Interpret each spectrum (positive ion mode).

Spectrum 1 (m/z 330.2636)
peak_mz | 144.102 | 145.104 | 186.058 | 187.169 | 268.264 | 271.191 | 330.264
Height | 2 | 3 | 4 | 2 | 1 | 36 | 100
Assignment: The ion is C18H36NO4+. Elutes at 3.6 min.
Fragment ions: 330.264 = C18H36NO4+ (precursor); 271.191 = C15H27O4+; 187.169 = C11H23O2+; 144.102 = C7H14NO2+

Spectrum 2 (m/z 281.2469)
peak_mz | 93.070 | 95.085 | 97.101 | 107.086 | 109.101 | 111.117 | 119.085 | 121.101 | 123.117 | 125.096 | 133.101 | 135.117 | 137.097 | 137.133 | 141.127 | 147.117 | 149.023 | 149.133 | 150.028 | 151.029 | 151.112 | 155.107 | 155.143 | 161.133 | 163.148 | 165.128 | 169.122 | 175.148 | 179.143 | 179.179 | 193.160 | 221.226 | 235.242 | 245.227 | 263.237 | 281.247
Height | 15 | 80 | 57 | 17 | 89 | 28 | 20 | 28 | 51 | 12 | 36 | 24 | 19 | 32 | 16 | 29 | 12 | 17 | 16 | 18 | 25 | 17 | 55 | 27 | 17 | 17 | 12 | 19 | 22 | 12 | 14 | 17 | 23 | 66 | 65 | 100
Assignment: The ion is C18H33O2+. Likely class: Fatty Acyls. Elutes at 8.9 min.
Fragment ions: 281.247 = C18H33O2+ (precursor); 263.237 = C18H31O+; 245.227 = C18H29+; 235.242 = C17H31+; 221.226 = C16H29+; 179.179 = C13H23+; 179.143 = C12H19O+; 169.122 = C10H17O2+; 165.128 = C11H17O+; 163.148 = C12H19+; 155.143 = C10H19O+; 155.107 = C9H15O2+; 151.112 = C10H15O+; 149.133 = C11H17+; 147.117 = C11H15+; 141.127 = C9H17O+; 137.133 = C10H17+; 137.097 = C9H13O+; 135.117 = C10H15+; 133.101 = C10H13+; 125.096 = C8H13O+; 123.117 = C9H15+; 121.101 = C9H13+; 119.085 = C9H11+; 111.117 = C8H15+; 109.101 = C8H13+; 107.086 = C8H11+; 97.101 = C7H13+; 95.085 = C7H11+; 93.070 = C7H9+

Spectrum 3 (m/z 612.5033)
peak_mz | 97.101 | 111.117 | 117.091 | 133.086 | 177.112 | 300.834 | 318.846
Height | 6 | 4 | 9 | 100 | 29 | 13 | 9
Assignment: C32H70NO9+; most likely C32H66O9 as [M+NH4]+. No structure assigned. Likely class: Organooxygen compounds. Elutes at 10.5 min.
Fragment ions: 117.091 = C6H13O2+; 111.117 = C8H15+; 97.101 = C7H13+
Chance of each structure for C32H66O9 [M+NH4]+: CCCCCCCCCCCCCCCCOCCOCCOCCOCCOCCOCCOCCOCCO, p=0.50; other, p=0.50

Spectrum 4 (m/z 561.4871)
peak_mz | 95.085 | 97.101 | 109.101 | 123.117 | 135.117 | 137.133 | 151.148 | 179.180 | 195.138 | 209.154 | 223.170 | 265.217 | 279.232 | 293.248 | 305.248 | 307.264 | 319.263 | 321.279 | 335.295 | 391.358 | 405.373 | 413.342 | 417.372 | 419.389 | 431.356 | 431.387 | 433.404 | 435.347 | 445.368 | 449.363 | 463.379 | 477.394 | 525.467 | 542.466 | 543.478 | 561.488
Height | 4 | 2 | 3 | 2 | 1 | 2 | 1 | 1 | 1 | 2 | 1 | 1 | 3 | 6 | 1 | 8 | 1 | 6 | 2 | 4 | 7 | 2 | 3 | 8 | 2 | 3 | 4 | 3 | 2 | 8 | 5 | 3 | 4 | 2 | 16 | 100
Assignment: The ion is C36H65O4+. Likely class: Fatty Acyls. Elutes at 12.4 min.
Fragment ions: 561.488 = C36H65O4+ (precursor); 543.478 = C36H63O3+; 525.467 = C36H61O2+; 477.394 = C30H53O4+; 463.379 = C29H51O4+; 449.363 = C28H49O4+; 445.368 = C29H49O3+; 435.347 = C27H47O4+; 433.404 = C29H53O2+; 431.387 = C29H51O2+; 419.389 = C28H51O2+; 417.372 = C28H49O2+; 405.373 = C27H49O2+; 391.358 = C26H47O2+; 335.295 = C22H39O2+; 321.279 = C21H37O2+; 319.263 = C21H35O2+; 307.264 = C20H35O2+; 305.248 = C20H33O2+; 293.248 = C19H33O2+; 279.232 = C18H31O2+; 265.217 = C17H29O2+; 223.170 = C14H23O2+; 209.154 = C13H21O2+; 195.138 = C12H19O2+; 179.180 = C13H23+; 151.148 = C11H19+; 137.133 = C10H17+; 135.117 = C10H15+; 123.117 = C9H15+; 109.101 = C8H13+; 97.101 = C7H13+; 95.085 = C7H11+

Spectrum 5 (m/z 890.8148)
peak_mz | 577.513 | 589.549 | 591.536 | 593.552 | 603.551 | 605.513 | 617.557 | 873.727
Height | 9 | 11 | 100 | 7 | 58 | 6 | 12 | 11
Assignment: C56H108NO6+; most likely C56H104O6 as [M+NH4]+. No structure assigned. Likely class: Glycerolipids. Elutes at 28.4 min.
Fragment ions: 605.513 = C38H69O5+; 593.552 = C38H73O4+; 591.536 = C38H71O4+

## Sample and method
Source: Homo sapiens
Instrument: LTQ Velos ETD
Sample: method: LC-MS/MS lipidomics positive mode; clinical group: undiagnosed disease network participant (proband or relative); material: blood plasma
Dataset: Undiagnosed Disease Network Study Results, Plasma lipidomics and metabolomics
